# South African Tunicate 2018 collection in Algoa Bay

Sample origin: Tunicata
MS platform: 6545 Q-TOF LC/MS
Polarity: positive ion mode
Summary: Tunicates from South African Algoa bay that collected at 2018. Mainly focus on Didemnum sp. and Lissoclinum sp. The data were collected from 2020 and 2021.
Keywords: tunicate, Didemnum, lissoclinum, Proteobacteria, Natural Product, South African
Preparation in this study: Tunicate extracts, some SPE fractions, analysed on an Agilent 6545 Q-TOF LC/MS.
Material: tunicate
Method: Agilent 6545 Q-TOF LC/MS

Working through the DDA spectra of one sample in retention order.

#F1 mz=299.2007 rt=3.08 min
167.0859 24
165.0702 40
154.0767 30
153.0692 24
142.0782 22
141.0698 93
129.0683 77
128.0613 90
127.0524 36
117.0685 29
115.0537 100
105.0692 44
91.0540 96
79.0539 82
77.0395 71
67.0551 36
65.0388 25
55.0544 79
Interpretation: Ion formula C20H27O2+; adduct and structure open.
Peak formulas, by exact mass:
  167.0859: C13H11+
  154.0767: C12H10+•
  153.0692: C12H9+
  142.0782: C11H10+•
  141.0698: C11H9+
  128.0613: C10H8+•
  115.0537: C9H7+
  105.0692: C8H9+
  91.0540: C7H7+
  79.0539: C6H7+
  77.0395: C6H5+
  67.0551: C5H7+
  65.0388: C5H5+
  55.0544: C4H7+

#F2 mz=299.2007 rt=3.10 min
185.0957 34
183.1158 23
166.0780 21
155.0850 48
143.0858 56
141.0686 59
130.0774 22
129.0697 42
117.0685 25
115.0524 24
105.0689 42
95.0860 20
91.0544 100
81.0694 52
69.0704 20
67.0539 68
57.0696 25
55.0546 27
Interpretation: Ion formula C20H27O2+; adduct and structure open.
Peak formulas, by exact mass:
  185.0957: C13H13O+
  183.1158: C14H15+
  166.0780: C13H10+•
  155.0850: C12H11+
  143.0858: C11H11+
  130.0774: C10H10+•
  129.0697: C10H9+
  105.0689: C8H9+
  95.0860: C7H11+
  91.0544: C7H7+
  81.0694: C6H9+
  69.0704: C5H9+
  67.0539: C5H7+
  57.0696: C4H9+
  55.0546: C4H7+

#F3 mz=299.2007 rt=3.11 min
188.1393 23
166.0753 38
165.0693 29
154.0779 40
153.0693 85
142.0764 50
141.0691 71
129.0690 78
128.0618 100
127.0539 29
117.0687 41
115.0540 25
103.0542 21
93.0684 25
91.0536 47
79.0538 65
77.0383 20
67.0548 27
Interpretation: Ion formula C20H27O2+; adduct and structure open.
Peak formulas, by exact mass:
  154.0779: C12H10+•
  153.0693: C12H9+
  141.0691: C11H9+
  129.0690: C10H9+
  128.0618: C10H8+•
  127.0539: C10H7+
  115.0540: C9H7+
  103.0542: C8H7+
  91.0536: C7H7+
  79.0538: C6H7+
  77.0383: C6H5+
  67.0548: C5H7+

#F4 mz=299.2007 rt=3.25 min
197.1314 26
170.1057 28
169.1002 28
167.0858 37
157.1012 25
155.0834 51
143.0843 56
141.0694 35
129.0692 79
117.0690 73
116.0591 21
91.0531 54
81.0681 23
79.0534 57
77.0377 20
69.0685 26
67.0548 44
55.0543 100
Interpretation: Ion formula C20H27O2+; adduct and structure open.
Possible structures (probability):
  Norethynodrel, C#CC1(O)CCC2C3CCC4=C(CCC(=O)C4)C3CCC21C as [M+H]+, p=0.06
  15-deoxy-PGJ2, CCCCCC=CC=C1C(=O)C=CC1CC=CCCCC(=O)O as [M+H-H2O]+, p=0.05
  none of these, p=0.89
Peak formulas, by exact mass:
  197.1314: C15H17+
  169.1002: C13H13+
  167.0858: C13H11+
  157.1012: C12H13+
  141.0694: C11H9+
  129.0692: C10H9+
  117.0690: C9H9+
  79.0534: C6H7+
  77.0377: C6H5+
  67.0548: C5H7+
  55.0543: C4H7+

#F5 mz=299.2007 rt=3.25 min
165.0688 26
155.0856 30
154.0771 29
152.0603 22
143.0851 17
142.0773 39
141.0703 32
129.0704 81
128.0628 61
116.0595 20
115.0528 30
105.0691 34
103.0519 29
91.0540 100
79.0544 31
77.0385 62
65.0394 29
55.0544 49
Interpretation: Ion formula C20H27O2+; adduct and structure open.
Peak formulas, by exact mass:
  155.0856: C12H11+
  154.0771: C12H10+•
  143.0851: C11H11+
  142.0773: C11H10+•
  141.0703: C11H9+
  129.0704: C10H9+
  128.0628: C10H8+•
  105.0691: C8H9+
  91.0540: C7H7+
  79.0544: C6H7+
  77.0385: C6H5+
  65.0394: C5H5+
  55.0544: C4H7+

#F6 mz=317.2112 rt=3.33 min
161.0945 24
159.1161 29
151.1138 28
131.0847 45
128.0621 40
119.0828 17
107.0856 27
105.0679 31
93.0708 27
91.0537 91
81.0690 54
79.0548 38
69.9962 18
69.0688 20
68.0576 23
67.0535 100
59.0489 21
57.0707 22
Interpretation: Ion formula C20H29O3+; adduct and structure open.
Peak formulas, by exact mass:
  159.1161: C12H15+
  131.0847: C10H11+
  128.0621: C10H8+•
  107.0856: C8H11+
  93.0708: C7H9+
  91.0537: C7H7+
  81.0690: C6H9+
  79.0548: C6H7+
  69.0688: C5H9+
  67.0535: C5H7+
  59.0489: C3H7O+
  57.0707: C4H9+

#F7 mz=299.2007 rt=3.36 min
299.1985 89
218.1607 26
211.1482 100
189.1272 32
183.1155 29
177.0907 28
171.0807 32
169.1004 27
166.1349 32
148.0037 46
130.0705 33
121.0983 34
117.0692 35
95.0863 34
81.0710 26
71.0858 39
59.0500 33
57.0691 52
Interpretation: Ion formula C20H27O2+; adduct and structure open.
Peak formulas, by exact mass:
  299.1985: C20H27O2+ (precursor)
  211.1482: C16H19+
  189.1272: C13H17O+
  177.0907: C11H13O2+
  171.0807: C12H11O+
  169.1004: C13H13+
  117.0692: C9H9+
  95.0863: C7H11+
  71.0858: C5H11+
  59.0500: C3H7O+
  57.0691: C4H9+

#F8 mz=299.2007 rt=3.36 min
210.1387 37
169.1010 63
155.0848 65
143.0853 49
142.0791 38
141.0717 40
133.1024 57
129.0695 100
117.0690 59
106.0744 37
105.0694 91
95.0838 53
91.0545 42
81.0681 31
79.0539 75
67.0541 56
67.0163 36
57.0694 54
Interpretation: Ion formula C20H27O2+; adduct and structure open.
Peak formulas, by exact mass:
  169.1010: C13H13+
  155.0848: C12H11+
  143.0853: C11H11+
  129.0695: C10H9+
  117.0690: C9H9+
  105.0694: C8H9+
  91.0545: C7H7+
  79.0539: C6H7+
  67.0541: C5H7+
  57.0694: C4H9+

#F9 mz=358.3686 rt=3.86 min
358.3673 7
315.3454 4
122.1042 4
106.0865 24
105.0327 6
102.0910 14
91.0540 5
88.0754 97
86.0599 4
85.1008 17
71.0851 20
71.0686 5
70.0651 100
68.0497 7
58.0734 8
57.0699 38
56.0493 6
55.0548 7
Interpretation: Ion formula C22H48NO2+; adduct and structure open.
Peak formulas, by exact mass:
  358.3673: C22H48NO2+ (precursor)
  85.1008: C6H13+
  71.0851: C5H11+
  57.0699: C4H9+
  55.0548: C4H7+

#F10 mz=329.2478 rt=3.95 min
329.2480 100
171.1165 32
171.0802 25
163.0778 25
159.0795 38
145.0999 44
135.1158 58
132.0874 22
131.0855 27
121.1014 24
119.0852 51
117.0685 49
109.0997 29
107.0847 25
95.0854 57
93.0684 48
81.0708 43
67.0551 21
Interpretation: Ion formula C22H33O2+; adduct and structure open.
Peak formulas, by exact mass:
  329.2480: C22H33O2+ (precursor)
  171.1165: C13H15+
  171.0802: C12H11O+
  159.0795: C11H11O+
  135.1158: C10H15+
  131.0855: C10H11+
  121.1014: C9H13+
  119.0852: C9H11+
  107.0847: C8H11+
  95.0854: C7H11+
  81.0708: C6H9+
  67.0551: C5H7+

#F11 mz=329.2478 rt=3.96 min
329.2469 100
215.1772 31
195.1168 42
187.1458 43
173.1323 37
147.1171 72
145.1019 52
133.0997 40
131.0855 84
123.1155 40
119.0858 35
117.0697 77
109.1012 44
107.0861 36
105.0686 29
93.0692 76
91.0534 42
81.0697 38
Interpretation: Ion formula C22H33O2+; adduct and structure open.
Peak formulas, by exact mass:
  329.2469: C22H33O2+ (precursor)
  173.1323: C13H17+
  147.1171: C11H15+
  145.1019: C11H13+
  131.0855: C10H11+
  119.0858: C9H11+
  117.0697: C9H9+
  109.1012: C8H13+
  107.0861: C8H11+
  93.0692: C7H9+
  91.0534: C7H7+
  81.0697: C6H9+

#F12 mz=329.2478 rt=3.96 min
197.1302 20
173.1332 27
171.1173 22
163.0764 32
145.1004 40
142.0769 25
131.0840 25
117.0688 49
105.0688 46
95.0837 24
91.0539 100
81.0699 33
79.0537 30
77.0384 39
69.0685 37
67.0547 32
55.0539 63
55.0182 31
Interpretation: Ion formula C22H33O2+; adduct and structure open.
Peak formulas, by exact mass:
  173.1332: C13H17+
  171.1173: C13H15+
  145.1004: C11H13+
  142.0769: C11H10+•
  117.0688: C9H9+
  91.0539: C7H7+
  81.0699: C6H9+
  79.0537: C6H7+
  77.0384: C6H5+
  67.0547: C5H7+
  55.0539: C4H7+
  55.0182: C3H3O+

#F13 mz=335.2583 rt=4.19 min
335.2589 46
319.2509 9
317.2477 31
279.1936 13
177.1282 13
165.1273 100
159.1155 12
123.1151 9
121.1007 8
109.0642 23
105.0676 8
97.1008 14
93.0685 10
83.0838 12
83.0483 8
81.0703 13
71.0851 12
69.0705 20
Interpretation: Ion formula C21H35O3+; adduct and structure open.
Peak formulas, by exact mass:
  335.2589: C21H35O3+ (precursor)
  317.2477: C21H33O2+
  177.1282: C12H17O+
  165.1273: C11H17O+
  121.1007: C9H13+
  109.0642: C7H9O+
  97.1008: C7H13+
  83.0483: C5H7O+
  81.0703: C6H9+
  71.0851: C5H11+
  69.0705: C5H9+

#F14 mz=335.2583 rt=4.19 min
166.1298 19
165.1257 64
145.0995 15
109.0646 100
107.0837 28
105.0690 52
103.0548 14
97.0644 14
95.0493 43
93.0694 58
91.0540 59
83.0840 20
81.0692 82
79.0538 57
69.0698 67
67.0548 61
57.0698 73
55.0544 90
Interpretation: Ion formula C21H35O3+; adduct and structure open.
Peak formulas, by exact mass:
  109.0646: C7H9O+
  105.0690: C8H9+
  103.0548: C8H7+
  97.0644: C6H9O+
  95.0493: C6H7O+
  93.0694: C7H9+
  91.0540: C7H7+
  81.0692: C6H9+
  79.0538: C6H7+
  69.0698: C5H9+
  67.0548: C5H7+
  57.0698: C4H9+
  55.0544: C4H7+

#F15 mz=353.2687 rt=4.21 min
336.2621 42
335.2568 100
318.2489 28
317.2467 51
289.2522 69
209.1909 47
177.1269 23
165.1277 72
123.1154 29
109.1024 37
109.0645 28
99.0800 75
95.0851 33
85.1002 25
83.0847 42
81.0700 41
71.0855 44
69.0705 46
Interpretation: C21H37O4+; most likely C21H36O4 as [M+H]+. No structure assigned.
Peak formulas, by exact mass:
  335.2568: C21H35O3+
  317.2467: C21H33O2+
  289.2522: C20H33O+
  209.1909: C14H25O+
  177.1269: C12H17O+
  165.1277: C11H17O+
  109.0645: C7H9O+
  99.0800: C6H11O+
  95.0851: C7H11+
  85.1002: C6H13+
  83.0847: C6H11+
  81.0700: C6H9+
  71.0855: C5H11+
  69.0705: C5H9+

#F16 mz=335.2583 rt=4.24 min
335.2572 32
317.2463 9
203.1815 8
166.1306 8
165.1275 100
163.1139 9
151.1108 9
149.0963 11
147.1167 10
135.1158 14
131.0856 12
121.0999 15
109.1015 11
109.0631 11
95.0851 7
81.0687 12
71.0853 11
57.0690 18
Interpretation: Ion formula C21H35O3+; adduct and structure open.
Peak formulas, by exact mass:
  335.2572: C21H35O3+ (precursor)
  317.2463: C21H33O2+
  165.1275: C11H17O+
  151.1108: C10H15O+
  149.0963: C10H13O+
  147.1167: C11H15+
  135.1158: C10H15+
  131.0856: C10H11+
  109.1015: C8H13+
  95.0851: C7H11+
  71.0853: C5H11+
  57.0690: C4H9+

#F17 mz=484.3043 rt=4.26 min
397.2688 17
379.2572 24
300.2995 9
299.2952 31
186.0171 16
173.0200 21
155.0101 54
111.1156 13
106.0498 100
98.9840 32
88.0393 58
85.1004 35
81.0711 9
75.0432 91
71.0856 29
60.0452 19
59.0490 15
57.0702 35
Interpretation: Lipid LPS O-16:0 (C22H46NO8P, [M+H]+); chains and positions are not fixed.
Peak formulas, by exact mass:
  299.2952: C19H39O2+
  186.0171: C3H9NO6P+
  173.0200: C3H10O6P+
  155.0101: C3H8O5P+
  106.0498: C3H8NO3+
  98.9840: H4O4P+
  88.0393: C3H6NO2+
  85.1004: C6H13+
  75.0432: C3H7O2+
  71.0856: C5H11+
  60.0452: C2H6NO+
  59.0490: C3H7O+
  57.0702: C4H9+

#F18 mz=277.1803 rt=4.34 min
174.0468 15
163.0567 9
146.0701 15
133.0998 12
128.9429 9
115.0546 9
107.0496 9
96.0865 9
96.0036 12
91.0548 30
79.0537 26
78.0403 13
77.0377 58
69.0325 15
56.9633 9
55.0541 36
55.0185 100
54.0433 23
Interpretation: Ion formula C17H25O3+; adduct and structure open.
Possible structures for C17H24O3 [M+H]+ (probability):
  Panaquinquecol 7, CCCCCCCC1OC1CC#CC#CC(=O)CCO, p=0.08
  Gymnasterkoreayne e, C=CCCCCCC=CC(O)C#CC#CC(O)C(C)O, p=0.04
  none of these, p=0.88
Peak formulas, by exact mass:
  115.0546: C9H7+
  107.0496: C7H7O+
  91.0548: C7H7+
  79.0537: C6H7+
  77.0377: C6H5+
  69.0325: C4H5O+
  55.0541: C4H7+
  55.0185: C3H3O+

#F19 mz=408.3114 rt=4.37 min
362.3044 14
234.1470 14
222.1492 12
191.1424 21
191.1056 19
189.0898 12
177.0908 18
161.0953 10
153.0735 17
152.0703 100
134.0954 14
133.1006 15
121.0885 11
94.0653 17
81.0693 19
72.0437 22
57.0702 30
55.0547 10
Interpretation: C24H42NO4+; most likely C24H41NO4 as [M+H]+. No structure assigned.
Possible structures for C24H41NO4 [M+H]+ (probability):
  CCCCCCCCCCCCCCCNC(Cc1ccc(O)c(O)c1)C(=O)O, p=0.15
  CCCCCCCCCCCCCCCC(=O)NCC(O)c1ccc(O)c(O)c1 (in silico), p=0.12
  CCCCCCCCCCCCCCCC(=O)OCc1cnc(C)c(O)c1CO, p=0.07
  none of these, p=0.66
Peak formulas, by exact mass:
  362.3044: C23H40NO2+
  222.1492: C13H20NO2+
  191.1424: C13H19O+
  191.1056: C12H15O2+
  189.0898: C12H13O2+
  177.0908: C11H13O2+
  161.0953: C11H13O+
  152.0703: C8H10NO2+
  134.0954: C9H12N+
  133.1006: C10H13+
  121.0885: C8H11N+•
  94.0653: C6H8N+
  81.0693: C6H9+
  72.0437: C3H6NO+
  57.0702: C4H9+
  55.0547: C4H7+

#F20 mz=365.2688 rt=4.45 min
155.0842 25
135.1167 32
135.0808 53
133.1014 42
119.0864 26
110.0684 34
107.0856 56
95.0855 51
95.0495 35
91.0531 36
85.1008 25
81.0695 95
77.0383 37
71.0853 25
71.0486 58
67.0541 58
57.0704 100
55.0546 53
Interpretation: C22H37O4+; most likely C22H36O4 as [M+H]+. No structure assigned.
Peak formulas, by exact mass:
  135.1167: C10H15+
  135.0808: C9H11O+
  133.1014: C10H13+
  119.0864: C9H11+
  107.0856: C8H11+
  95.0855: C7H11+
  95.0495: C6H7O+
  85.1008: C6H13+
  81.0695: C6H9+
  77.0383: C6H5+
  71.0853: C5H11+
  71.0486: C4H7O+
  67.0541: C5H7+
  57.0704: C4H9+
  55.0546: C4H7+

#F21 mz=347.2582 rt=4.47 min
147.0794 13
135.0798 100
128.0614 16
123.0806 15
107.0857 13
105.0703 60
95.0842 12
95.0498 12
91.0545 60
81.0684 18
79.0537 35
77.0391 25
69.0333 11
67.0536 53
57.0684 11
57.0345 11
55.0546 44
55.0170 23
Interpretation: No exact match. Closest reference: Dihydrotestosterone, CC12CCC3C(CCC4CC(=O)CCC43C)C1CCC2O ([M+H]+ 291.2319), shifted by +56.0262 (+C3H4O). So [M+H]+ of C22H34O3. The formula is firmer than the structure.
Peak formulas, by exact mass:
  147.0794: C10H11O+
  135.0798: C9H11O+
  128.0614: C10H8+•
  123.0806: C8H11O+
  107.0857: C8H11+
  105.0703: C8H9+
  91.0545: C7H7+
  79.0537: C6H7+
  77.0391: C6H5+
  67.0536: C5H7+
  55.0546: C4H7+
  55.0170: C3H3O+

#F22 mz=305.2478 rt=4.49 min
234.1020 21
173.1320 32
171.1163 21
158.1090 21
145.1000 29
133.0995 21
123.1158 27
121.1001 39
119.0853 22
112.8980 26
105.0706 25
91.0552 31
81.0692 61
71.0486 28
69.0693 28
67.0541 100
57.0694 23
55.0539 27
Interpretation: Ion formula C20H33O2+; adduct and structure open.
Peak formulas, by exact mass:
  173.1320: C13H17+
  158.1090: C12H14+•
  123.1158: C9H15+
  121.1001: C9H13+
  119.0853: C9H11+
  105.0706: C8H9+
  81.0692: C6H9+
  71.0486: C4H7O+
  69.0693: C5H9+
  67.0541: C5H7+
  57.0694: C4H9+
  55.0539: C4H7+

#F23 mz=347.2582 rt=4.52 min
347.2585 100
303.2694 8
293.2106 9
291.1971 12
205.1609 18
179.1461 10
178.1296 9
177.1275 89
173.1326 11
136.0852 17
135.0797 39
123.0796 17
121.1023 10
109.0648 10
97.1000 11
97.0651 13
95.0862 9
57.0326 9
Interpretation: Ion formula C22H35O3+; adduct and structure open.
Peak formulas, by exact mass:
  347.2585: C22H35O3+ (precursor)
  303.2694: C21H35O+
  293.2106: C18H29O3+
  177.1275: C12H17O+
  173.1326: C13H17+
  135.0797: C9H11O+
  123.0796: C8H11O+
  109.0648: C7H9O+
  97.0651: C6H9O+
  95.0862: C7H11+
  57.0326: C3H5O+

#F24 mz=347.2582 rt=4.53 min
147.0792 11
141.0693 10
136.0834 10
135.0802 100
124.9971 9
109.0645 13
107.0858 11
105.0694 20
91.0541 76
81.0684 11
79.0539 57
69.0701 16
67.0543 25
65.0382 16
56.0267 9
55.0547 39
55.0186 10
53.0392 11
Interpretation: C22H35O3+; most likely C22H34O3 as [M+H]+. No structure assigned.
Peak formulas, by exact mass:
  141.0693: C11H9+
  135.0802: C9H11O+
  109.0645: C7H9O+
  107.0858: C8H11+
  105.0694: C8H9+
  91.0541: C7H7+
  79.0539: C6H7+
  69.0701: C5H9+
  67.0543: C5H7+
  65.0382: C5H5+
  55.0547: C4H7+
  55.0186: C3H3O+
  53.0392: C4H5+

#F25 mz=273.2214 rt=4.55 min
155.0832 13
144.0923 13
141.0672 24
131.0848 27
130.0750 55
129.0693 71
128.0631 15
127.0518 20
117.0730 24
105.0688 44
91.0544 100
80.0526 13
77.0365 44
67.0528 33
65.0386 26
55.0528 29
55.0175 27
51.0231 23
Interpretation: Ion formula C19H29O+; adduct and structure open.
Peak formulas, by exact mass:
  144.0923: C11H12+•
  131.0848: C10H11+
  129.0693: C10H9+
  105.0688: C8H9+
  91.0544: C7H7+
  65.0386: C5H5+
  55.0175: C3H3O+
  51.0231: C4H3+

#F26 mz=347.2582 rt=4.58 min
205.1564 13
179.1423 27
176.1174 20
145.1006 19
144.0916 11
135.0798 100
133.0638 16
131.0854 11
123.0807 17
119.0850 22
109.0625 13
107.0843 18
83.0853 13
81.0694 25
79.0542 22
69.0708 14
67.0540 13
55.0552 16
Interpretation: Ion formula C22H35O3+; adduct and structure open.
Peak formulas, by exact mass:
  179.1423: C12H19O+
  145.1006: C11H13+
  135.0798: C9H11O+
  133.0638: C9H9O+
  131.0854: C10H11+
  123.0807: C8H11O+
  119.0850: C9H11+
  83.0853: C6H11+
  81.0694: C6H9+
  79.0542: C6H7+
  69.0708: C5H9+
  67.0540: C5H7+

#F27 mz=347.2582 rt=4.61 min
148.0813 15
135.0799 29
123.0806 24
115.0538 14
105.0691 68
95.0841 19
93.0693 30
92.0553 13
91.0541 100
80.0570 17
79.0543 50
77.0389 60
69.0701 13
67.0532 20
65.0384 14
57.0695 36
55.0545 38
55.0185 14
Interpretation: C22H35O3+; most likely C22H34O3 as [M+H]+. No structure assigned.
Peak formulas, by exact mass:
  135.0799: C9H11O+
  123.0806: C8H11O+
  115.0538: C9H7+
  105.0691: C8H9+
  93.0693: C7H9+
  91.0541: C7H7+
  79.0543: C6H7+
  77.0389: C6H5+
  69.0701: C5H9+
  67.0532: C5H7+
  65.0384: C5H5+
  57.0695: C4H9+
  55.0545: C4H7+
  55.0185: C3H3O+

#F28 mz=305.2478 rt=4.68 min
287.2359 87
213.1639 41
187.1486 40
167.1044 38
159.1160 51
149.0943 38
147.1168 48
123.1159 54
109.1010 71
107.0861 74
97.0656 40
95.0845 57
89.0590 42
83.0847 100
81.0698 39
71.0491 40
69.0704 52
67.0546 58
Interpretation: Ion formula C20H33O2+; adduct and structure open.
Peak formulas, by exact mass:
  287.2359: C20H31O+
  187.1486: C14H19+
  159.1160: C12H15+
  147.1168: C11H15+
  123.1159: C9H15+
  109.1010: C8H13+
  107.0861: C8H11+
  97.0656: C6H9O+
  83.0847: C6H11+
  81.0698: C6H9+
  71.0491: C4H7O+
  69.0704: C5H9+
  67.0546: C5H7+

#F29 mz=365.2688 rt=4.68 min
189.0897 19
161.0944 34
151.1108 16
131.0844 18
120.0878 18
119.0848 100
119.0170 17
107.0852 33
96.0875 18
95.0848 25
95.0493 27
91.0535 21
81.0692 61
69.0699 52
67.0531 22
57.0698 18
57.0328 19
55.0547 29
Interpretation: Ion formula C22H37O4+; adduct and structure open.
Peak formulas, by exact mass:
  151.1108: C10H15O+
  119.0848: C9H11+
  107.0852: C8H11+
  95.0848: C7H11+
  95.0493: C6H7O+
  91.0535: C7H7+
  81.0692: C6H9+
  69.0699: C5H9+
  57.0698: C4H9+
  57.0328: C3H5O+
  55.0547: C4H7+
